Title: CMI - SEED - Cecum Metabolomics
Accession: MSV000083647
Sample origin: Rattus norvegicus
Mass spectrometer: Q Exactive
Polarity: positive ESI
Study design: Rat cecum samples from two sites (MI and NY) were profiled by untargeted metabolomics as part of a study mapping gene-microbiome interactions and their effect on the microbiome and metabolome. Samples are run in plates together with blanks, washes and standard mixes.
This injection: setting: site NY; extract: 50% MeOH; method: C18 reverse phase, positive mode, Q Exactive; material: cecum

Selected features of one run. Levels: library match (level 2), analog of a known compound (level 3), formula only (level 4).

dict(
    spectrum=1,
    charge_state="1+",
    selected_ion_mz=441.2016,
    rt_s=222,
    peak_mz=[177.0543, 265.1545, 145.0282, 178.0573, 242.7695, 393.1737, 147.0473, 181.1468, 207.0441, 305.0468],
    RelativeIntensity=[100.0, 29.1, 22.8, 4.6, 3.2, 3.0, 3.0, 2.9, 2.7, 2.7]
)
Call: Best structure, with high confidence: Diferuloyl putrescine, COc1cc(C=CC(=O)NCCCCNC(=O)C=Cc2ccc(O)c(OC)c2)ccc1O (C24H28N2O6, [M+H]+). Class: Cinnamic acids and derivatives.
Possible structures for C24H28N2O6 [M+H]+ (probability): Diferuloyl putrescine, COc1cc(C=CC(=O)NCCCCNC(=O)C=Cc2ccc(O)c(OC)c2)ccc1O 93%; something else 7%
Assigned peaks: 145.0282 C9H5O2+; 177.0543 C10H9O3+ feruloyl acylium; 265.1545 C14H21N2O3+

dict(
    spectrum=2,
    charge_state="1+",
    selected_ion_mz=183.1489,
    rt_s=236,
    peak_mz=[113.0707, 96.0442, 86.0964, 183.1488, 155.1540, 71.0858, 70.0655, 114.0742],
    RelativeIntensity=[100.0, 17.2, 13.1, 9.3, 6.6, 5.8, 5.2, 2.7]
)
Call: Ion formula C10H19N2O+; adduct and structure open.
Assigned peaks: 70.0655 C4H8N+; 71.0858 C5H11+; 86.0964 C5H12N+; 96.0442 C5H6NO+; 113.0707 C5H9N2O+; 155.1540 C9H19N2+; 183.1488 C10H19N2O+ precursor

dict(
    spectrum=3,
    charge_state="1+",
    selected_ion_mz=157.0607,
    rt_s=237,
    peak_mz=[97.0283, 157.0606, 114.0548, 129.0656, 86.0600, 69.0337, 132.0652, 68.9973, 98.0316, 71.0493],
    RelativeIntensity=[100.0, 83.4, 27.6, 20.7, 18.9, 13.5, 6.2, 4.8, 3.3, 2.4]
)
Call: Ion formula C6H9N2O3+; adduct and structure open. Possibly formed in the source.
Assigned peaks: 68.9973 C3HO2+; 69.0337 C4H5O+; 86.0600 C4H8NO+; 97.0283 C5H5O2+; 114.0548 C5H8NO2+; 129.0656 C5H9N2O2+; 157.0606 C6H9N2O3+ precursor

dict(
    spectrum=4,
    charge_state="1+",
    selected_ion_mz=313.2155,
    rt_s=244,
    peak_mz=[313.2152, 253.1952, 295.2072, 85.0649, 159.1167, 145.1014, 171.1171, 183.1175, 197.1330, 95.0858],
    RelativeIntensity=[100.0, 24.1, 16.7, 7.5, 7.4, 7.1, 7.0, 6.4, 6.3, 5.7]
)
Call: Ion formula C21H29O2+; adduct and structure open.
Assigned peaks: 85.0649 C5H9O+; 95.0858 C7H11+; 145.1014 C11H13+; 159.1167 C12H15+; 171.1171 C13H15+; 183.1175 C14H15+; 197.1330 C15H17+; 253.1952 C19H25+; 313.2152 C21H29O2+ precursor

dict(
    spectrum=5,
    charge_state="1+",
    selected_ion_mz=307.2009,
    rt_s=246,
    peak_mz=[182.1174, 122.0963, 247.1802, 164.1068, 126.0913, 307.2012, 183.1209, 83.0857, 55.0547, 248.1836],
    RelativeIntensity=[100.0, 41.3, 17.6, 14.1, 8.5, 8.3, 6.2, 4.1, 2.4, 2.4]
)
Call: Tentative composition C17H27N2O3+.
Assigned peaks: 83.0857 C6H11+; 122.0963 C8H12N+; 126.0913 C7H12NO+; 164.1068 C10H14NO+; 182.1174 C10H16NO2+; 247.1802 C15H23N2O+; 307.2012 C17H27N2O3+ precursor

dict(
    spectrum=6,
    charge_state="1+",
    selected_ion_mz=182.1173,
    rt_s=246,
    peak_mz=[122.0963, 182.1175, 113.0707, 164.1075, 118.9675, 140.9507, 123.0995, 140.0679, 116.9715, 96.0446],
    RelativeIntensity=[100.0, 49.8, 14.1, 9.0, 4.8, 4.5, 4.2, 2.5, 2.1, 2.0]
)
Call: C10H16NO2+; most likely C10H15NO2 as [M+H]+. No structure assigned.
Assigned peaks: 122.0963 C8H12N+; 164.1075 C10H14NO+; 182.1175 C10H16NO2+ precursor

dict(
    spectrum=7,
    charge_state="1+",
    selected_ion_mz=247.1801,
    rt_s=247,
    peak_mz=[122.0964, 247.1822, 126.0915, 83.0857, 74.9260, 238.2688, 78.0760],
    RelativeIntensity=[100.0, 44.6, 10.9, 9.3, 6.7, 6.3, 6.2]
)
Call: Ion formula C15H23N2O+; adduct and structure open.
Assigned peaks: 83.0857 C6H11+; 122.0964 C8H12N+; 126.0915 C7H12NO+; 247.1822 C15H23N2O+ precursor

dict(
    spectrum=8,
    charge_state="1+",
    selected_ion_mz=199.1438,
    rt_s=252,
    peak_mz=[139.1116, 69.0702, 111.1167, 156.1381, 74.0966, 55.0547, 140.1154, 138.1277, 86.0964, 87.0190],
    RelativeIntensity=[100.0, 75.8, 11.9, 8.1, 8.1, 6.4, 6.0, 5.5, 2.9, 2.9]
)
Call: Ion formula C10H19N2O2+; adduct and structure open.
Assigned peaks: 55.0547 C4H7+; 69.0702 C5H9+; 74.0966 C4H12N+; 111.1167 C8H15+; 138.1277 C9H16N+; 139.1116 C9H15O+; 156.1381 C9H18NO+

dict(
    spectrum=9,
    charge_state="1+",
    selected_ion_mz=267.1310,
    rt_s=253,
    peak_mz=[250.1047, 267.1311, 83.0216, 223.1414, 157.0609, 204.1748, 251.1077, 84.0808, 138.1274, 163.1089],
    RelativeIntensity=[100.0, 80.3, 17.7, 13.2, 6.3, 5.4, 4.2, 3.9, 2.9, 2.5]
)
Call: C11H20N2NaO4+; most likely C11H20N2O4 as [M+Na]+. No structure assigned.
Possible structures for C11H20N2O4 [M+Na]+ (probability): 2-(carbamoylcarbamoyl)-2-ethyl-3-methylhexanoic acid, CCCC(C)C(CC)(C(=O)O)C(=O)NC(N)=O 25%; something else 75%
Assigned peaks: 157.0609 C6H9N2O3+; 223.1414 C10H20N2NaO2+; 250.1047 C11H17NNaO4+; 267.1311 C11H20N2NaO4+ precursor

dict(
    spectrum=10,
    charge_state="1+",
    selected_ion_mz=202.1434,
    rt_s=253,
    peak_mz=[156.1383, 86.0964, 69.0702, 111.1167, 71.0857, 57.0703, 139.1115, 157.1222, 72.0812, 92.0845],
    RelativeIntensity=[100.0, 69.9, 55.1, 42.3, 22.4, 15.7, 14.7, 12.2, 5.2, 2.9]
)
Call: C10H20NO3+; most likely C10H19NO3 as [M+H]+. No structure assigned.
Assigned peaks: 57.0703 C4H9+; 69.0702 C5H9+; 71.0857 C5H11+; 72.0812 C4H10N+; 86.0964 C5H12N+; 111.1167 C8H15+; 139.1115 C9H15O+; 156.1383 C9H18NO+; 157.1222 C9H17O2+

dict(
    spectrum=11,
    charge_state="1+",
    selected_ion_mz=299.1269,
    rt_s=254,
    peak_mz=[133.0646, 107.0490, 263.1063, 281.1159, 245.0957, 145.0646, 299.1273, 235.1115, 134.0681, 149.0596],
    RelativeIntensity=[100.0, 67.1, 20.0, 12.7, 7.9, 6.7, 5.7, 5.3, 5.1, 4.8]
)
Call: Neutral formula C18H18O4 ([M+H]+); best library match Enterolactone, SMILES O=C1OCC(Cc2cccc(O)c2)C1Cc1cccc(O)c1.
Assigned peaks: 107.0490 C7H7O+; 133.0646 C9H9O+; 145.0646 C10H9O+; 149.0596 C9H9O2+; 235.1115 C17H15O+; 245.0957 C18H13O+; 263.1063 C18H15O2+; 281.1159 C18H17O3+; 299.1273 C18H19O4+ precursor

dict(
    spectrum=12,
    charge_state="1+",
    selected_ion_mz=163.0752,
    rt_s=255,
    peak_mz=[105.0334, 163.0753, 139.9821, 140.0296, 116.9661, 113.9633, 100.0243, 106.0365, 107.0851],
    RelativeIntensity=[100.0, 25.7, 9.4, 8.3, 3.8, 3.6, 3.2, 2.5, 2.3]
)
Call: Ion formula C10H11O2+; adduct and structure open.
Possible structures (probability): 3-hydroxypropyl benzoate, O=C(OCCCO)c1ccccc1 as [M+H-H2O]+ 4%; Benzoylacetone, CC(=O)CC(=O)c1ccccc1 as [M+H]+ 4%; Allyl benzoate, C=CCOC(=O)c1ccccc1 as [M+H]+ 4%; something else 88%
Assigned peaks: 105.0334 C7H5O+; 163.0753 C10H11O2+ precursor

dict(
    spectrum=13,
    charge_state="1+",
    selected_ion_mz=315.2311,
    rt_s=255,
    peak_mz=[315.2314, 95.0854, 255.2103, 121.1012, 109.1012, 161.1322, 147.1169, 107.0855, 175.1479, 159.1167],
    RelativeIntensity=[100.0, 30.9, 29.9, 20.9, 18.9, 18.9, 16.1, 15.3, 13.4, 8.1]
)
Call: Ion formula C21H31O2+; adduct and structure open.
Assigned peaks: 95.0854 C7H11+; 107.0855 C8H11+; 109.1012 C8H13+; 121.1012 C9H13+; 147.1169 C11H15+; 159.1167 C12H15+; 161.1322 C12H17+; 175.1479 C13H19+; 255.2103 C19H27+; 315.2314 C21H31O2+ precursor

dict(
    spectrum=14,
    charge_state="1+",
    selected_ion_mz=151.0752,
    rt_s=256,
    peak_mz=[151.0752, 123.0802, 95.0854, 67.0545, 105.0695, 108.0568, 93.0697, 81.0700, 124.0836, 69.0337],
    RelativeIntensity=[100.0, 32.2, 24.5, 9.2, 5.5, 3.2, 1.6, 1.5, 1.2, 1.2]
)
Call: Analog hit: 4-Methylcatechol | Cc1ccc(O)c(O)c1 | [M+H]+ | delta +26.0157 | +C2H2. (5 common, 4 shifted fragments) So [M+H]+ of C9H10O2. Probably C2H2 more (two carbons and a double bond); the site is not known. The formula is firmer than the structure.
Assigned peaks: 67.0545 C5H7+; 69.0337 C4H5O+; 81.0700 C6H9+; 93.0697 C7H9+; 95.0854 C7H11+; 105.0695 C8H9+; 123.0802 C8H11O+; 151.0752 C9H11O2+ precursor

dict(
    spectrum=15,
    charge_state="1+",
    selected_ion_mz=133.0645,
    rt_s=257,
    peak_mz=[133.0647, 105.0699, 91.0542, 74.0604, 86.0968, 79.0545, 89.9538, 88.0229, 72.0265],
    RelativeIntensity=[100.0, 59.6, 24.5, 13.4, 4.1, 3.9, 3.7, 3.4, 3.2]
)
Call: Ion formula C9H9O+; adduct and structure open.
Assigned peaks: 79.0545 C6H7+; 91.0542 C7H7+; 105.0699 C8H9+; 133.0647 C9H9O+ precursor

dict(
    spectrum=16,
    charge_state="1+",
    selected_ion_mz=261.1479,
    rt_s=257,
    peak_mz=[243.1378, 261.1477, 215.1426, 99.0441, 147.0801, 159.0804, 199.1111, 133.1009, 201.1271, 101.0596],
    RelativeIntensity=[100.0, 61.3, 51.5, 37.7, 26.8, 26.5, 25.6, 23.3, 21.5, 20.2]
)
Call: C16H21O3+; most likely C16H20O3 as [M+H]+. No structure assigned.
Possible structures (probability): CC(O)C=CC1C=CC(=O)C1=CCCCCCC(=O)O as [M+H-H2O]+ 7%; CC=CCC1C=CC(=O)C1=CCC1CCCC(=O)O1 as [M+H]+ 5%; something else 88%
Assigned peaks: 99.0441 C5H7O2+; 101.0596 C5H9O2+; 133.1009 C10H13+; 147.0801 C10H11O+; 159.0804 C11H11O+; 199.1111 C14H15O+; 201.1271 C14H17O+; 215.1426 C15H19O+; 243.1378 C16H19O2+; 261.1477 C16H21O3+ precursor

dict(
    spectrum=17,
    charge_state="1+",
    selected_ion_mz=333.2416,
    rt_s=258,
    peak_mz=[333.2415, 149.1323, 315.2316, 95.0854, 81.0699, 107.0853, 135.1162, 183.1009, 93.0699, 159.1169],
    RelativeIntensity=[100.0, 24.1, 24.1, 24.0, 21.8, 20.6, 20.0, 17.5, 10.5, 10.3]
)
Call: C21H33O3+; most likely C21H32O3 as [M+H]+. No structure assigned.
Possible structures for C21H32O3 [M+H]+ (probability): Alfaxalone, CC(=O)C1CCC2C3CCC4CC(O)CCC4(C)C3C(=O)CC12C 30%; CC12CCCCC1CCC1C2C(=O)CC2(C)C1CCC21OCCO1 13%; C=C1CC23CCC4C(C)(CC(=O)O)CCCC4(C)C2CCC1(O)C3 9%; CC12CCCC1C1CCC3=CC(C(O)CC(=O)O)CCC3C1CC2 6%; 5beta-dihydrodeoxycorticosterone, CC12CCC(=O)CC1CCC1C2CCC2(C)C(C(=O)CO)CCC12 4%; something else 38%
Assigned peaks: 81.0699 C6H9+; 93.0699 C7H9+; 95.0854 C7H11+; 107.0853 C8H11+; 135.1162 C10H15+; 149.1323 C11H17+; 159.1169 C12H15+; 183.1009 C10H15O3+; 315.2316 C21H31O2+; 333.2415 C21H33O3+ precursor

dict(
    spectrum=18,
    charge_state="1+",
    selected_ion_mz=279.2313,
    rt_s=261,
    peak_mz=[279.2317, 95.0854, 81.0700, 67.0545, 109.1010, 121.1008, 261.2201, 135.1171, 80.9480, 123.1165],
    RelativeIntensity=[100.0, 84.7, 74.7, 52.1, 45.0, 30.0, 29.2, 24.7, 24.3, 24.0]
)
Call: Ion formula C18H31O2+; adduct and structure open.
Assigned peaks: 67.0545 C5H7+; 81.0700 C6H9+; 95.0854 C7H11+; 109.1010 C8H13+; 121.1008 C9H13+; 123.1165 C9H15+; 135.1171 C10H15+; 261.2201 C18H29O+; 279.2317 C18H31O2+ precursor

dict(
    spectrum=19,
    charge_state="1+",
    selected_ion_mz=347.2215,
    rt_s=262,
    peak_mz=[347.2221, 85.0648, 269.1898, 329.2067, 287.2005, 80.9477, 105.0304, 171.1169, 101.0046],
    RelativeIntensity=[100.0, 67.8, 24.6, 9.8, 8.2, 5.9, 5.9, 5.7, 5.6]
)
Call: C21H31O4+; most likely C21H30O4 as [M+H]+. No structure assigned.
Possible structures for C21H30O4 [M+H]+ (probability): CC(=O)C1CCC2C3=CC(=O)C4CC(O)C(O)CC4(C)C3CCC12C 6%; CC(=O)C1CCC2C3C(=O)C=C4CC(O)CCC4(C)C3C(O)CC12C 6%; 6beta,11alpha-Dihydroxyprogesterone, CC(=O)C1CCC2C3CC(O)C4=CC(=O)CCC4(C)C3C(O)CC12C 6%; CC(=O)C1CCC2C3CC(O)C4=CC(=O)CCC4(C)C3(O)CCC12C 6%; CC(=O)C1CCC2C3CC(O)C4=CC(=O)CC(O)C4(C)C3CCC12C 3%; something else 73%
Assigned peaks: 85.0648 C5H9O+; 171.1169 C13H15+; 269.1898 C19H25O+; 287.2005 C19H27O2+; 347.2221 C21H31O4+ precursor

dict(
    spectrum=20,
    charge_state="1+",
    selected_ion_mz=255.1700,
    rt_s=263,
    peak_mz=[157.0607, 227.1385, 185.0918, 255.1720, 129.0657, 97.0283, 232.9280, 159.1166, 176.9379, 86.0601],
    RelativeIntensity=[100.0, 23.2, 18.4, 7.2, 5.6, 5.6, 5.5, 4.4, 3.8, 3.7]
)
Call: C13H23N2O3+; most likely C13H22N2O3 as [M+H]+. No structure assigned.
Possible structures for C13H22N2O3 [M+H]+ (probability): 1,5-diethyl-5-pentan-2-yl-1,3-diazinane-2,4,6-trione, CCCC(C)C1(CC)C(=O)NC(=O)N(CC)C1=O 13%; 5,5-diethyl-1-pentan-3-yl-1,3-diazinane-2,4,6-trione, CCC(CC)N1C(=O)NC(=O)C(CC)(CC)C1=O 4%; something else 83%
Assigned peaks: 97.0283 C5H5O2+; 129.0657 C5H9N2O2+; 157.0607 C6H9N2O3+; 159.1166 C12H15+; 185.0918 C8H13N2O3+; 227.1385 C11H19N2O3+; 255.1720 C13H23N2O3+ precursor

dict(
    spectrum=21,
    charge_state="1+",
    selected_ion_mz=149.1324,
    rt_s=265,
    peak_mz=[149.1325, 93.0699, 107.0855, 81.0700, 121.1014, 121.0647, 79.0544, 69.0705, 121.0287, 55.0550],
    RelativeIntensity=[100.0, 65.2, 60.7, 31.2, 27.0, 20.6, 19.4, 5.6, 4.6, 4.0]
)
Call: Ion formula C11H17+; adduct and structure open.
Assigned peaks: 55.0550 C4H7+; 69.0705 C5H9+; 79.0544 C6H7+; 81.0700 C6H9+; 93.0699 C7H9+; 107.0855 C8H11+; 121.1014 C9H13+; 149.1325 C11H17+ precursor

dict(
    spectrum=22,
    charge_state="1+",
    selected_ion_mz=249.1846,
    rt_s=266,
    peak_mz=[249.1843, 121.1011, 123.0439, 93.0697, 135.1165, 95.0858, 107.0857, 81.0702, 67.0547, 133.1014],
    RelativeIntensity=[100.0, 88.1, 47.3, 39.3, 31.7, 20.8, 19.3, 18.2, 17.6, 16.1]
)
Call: Ion formula C16H25O2+; adduct and structure open.
Assigned peaks: 67.0547 C5H7+; 81.0702 C6H9+; 93.0697 C7H9+; 95.0858 C7H11+; 107.0857 C8H11+; 121.1011 C9H13+; 123.0439 C7H7O2+; 133.1014 C10H13+; 135.1165 C10H15+; 249.1843 C16H25O2+ precursor

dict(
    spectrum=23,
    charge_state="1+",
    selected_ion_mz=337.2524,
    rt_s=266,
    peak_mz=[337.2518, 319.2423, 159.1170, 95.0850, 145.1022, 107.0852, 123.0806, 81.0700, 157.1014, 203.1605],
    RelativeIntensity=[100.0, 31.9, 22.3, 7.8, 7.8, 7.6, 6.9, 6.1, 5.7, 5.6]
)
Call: Tentative composition C24H33O+.
Assigned peaks: 81.0700 C6H9+; 95.0850 C7H11+; 107.0852 C8H11+; 123.0806 C8H11O+; 157.1014 C12H13+; 159.1170 C12H15+; 319.2423 C24H31+; 337.2518 C24H33O+ precursor

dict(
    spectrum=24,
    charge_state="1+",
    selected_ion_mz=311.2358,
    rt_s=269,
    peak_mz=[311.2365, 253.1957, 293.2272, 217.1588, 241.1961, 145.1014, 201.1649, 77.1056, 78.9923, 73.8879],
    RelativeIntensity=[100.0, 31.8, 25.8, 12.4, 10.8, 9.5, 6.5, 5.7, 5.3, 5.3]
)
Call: Ion formula C22H31O+; adduct and structure open.
Possible structures for C22H32O2 [M+H-H2O]+ (probability): CC(C=O)C1CCC2C3=CC=C4CC(O)CCC4(C)C3CCC21C 30%; CC#CC1(O)CCC2C3CCC4CC(=O)CCC4(C)C3CCC21C 3%; something else 67%
Assigned peaks: 145.1014 C11H13+; 217.1588 C15H21O+; 253.1957 C19H25+; 293.2272 C22H29+; 311.2365 C22H31O+ precursor

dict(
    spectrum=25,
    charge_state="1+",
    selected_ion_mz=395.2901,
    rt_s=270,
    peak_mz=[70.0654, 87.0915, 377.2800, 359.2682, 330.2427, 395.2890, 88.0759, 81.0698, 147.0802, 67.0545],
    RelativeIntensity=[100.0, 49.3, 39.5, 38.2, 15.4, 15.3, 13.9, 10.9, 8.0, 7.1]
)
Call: C22H39N2O4+; most likely C22H38N2O4 as [M+H]+. No structure assigned.
Assigned peaks: 67.0545 C5H7+; 70.0654 C4H8N+; 81.0698 C6H9+; 87.0915 C4H11N2+; 88.0759 C4H10NO+; 147.0802 C10H11O+; 330.2427 C21H32NO2+; 359.2682 C22H35N2O2+; 377.2800 C22H37N2O3+; 395.2890 C22H39N2O4+ precursor

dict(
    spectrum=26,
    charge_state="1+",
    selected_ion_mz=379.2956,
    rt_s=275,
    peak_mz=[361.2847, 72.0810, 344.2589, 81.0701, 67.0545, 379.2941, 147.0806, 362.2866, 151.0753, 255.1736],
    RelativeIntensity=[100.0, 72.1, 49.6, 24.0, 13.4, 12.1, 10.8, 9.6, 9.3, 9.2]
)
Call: C22H39N2O3+; most likely C22H38N2O3 as [M+H]+. No structure assigned.
Assigned peaks: 67.0545 C5H7+; 72.0810 C4H10N+; 81.0701 C6H9+; 147.0806 C10H11O+; 151.0753 C9H11O2+; 344.2589 C22H34NO2+; 361.2847 C22H37N2O2+; 379.2941 C22H39N2O3+ precursor

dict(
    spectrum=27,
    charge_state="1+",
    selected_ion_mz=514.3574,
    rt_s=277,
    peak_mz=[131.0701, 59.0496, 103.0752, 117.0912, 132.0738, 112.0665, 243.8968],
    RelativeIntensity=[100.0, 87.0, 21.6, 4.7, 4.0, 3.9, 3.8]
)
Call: C24H52NO10+; most likely C24H48O10 as [M+NH4]+. No structure assigned.
Possible structures for C24H48O10 [M+NH4]+ (probability): CC(O)COC(C)COC(C)COC(C)COC(C)COC(C)COC(C)COC(C)C(=O)O (in silico) 16%; CC(O)COC(C)COC(C)COC(C)C(=O)OC(C)COC(C)COC(C)COC(C)CO 8%; CC(O)COC(C)COC(C)COC(C)COC(C)COC(C)COC(C)COCCC(=O)O 4%; something else 72%
Assigned peaks: 59.0496 C3H7O+; 103.0752 C5H11O2+; 117.0912 C6H13O2+; 131.0701 C6H11O3+

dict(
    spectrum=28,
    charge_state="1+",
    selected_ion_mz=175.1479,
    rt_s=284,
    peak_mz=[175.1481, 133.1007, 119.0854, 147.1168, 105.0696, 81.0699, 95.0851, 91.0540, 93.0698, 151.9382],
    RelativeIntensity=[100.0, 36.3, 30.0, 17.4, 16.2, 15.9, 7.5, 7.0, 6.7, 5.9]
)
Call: Ion formula C13H19+; adduct and structure open.
Possible structures for C13H20O [M+H-H2O]+ (probability): 2,5,5-trimethyl-1,3,6,7-tetrahydronaphthalen-2-ol, CC1(O)CC=C2C(=CCCC2(C)C)C1 12%; CC1=CC2=CC(O)CC(C)(C)C2CC1 (in silico) 3%; something else 85%
Assigned peaks: 81.0699 C6H9+; 91.0540 C7H7+; 93.0698 C7H9+; 95.0851 C7H11+; 105.0696 C8H9+; 119.0854 C9H11+; 133.1007 C10H13+; 147.1168 C11H15+; 175.1481 C13H19+ precursor

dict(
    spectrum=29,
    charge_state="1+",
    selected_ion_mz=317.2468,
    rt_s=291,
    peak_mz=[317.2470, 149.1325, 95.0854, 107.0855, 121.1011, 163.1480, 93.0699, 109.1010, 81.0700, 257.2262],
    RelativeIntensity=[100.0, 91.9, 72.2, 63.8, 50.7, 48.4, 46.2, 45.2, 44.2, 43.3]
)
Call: Ion formula C21H33O2+; adduct and structure open.
Assigned peaks: 81.0700 C6H9+; 93.0699 C7H9+; 95.0854 C7H11+; 107.0855 C8H11+; 109.1010 C8H13+; 121.1011 C9H13+; 149.1325 C11H17+; 163.1480 C12H19+; 257.2262 C19H29+; 317.2470 C21H33O2+ precursor

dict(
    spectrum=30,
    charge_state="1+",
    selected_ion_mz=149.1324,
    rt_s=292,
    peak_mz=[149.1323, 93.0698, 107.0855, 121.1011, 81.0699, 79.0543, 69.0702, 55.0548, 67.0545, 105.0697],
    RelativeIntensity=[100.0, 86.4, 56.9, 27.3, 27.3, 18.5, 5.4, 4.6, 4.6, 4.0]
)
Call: Ion formula C11H17+; adduct and structure open.
Assigned peaks: 55.0548 C4H7+; 67.0545 C5H7+; 69.0702 C5H9+; 79.0543 C6H7+; 81.0699 C6H9+; 93.0698 C7H9+; 105.0697 C8H9+; 107.0855 C8H11+; 121.1011 C9H13+; 149.1323 C11H17+ precursor
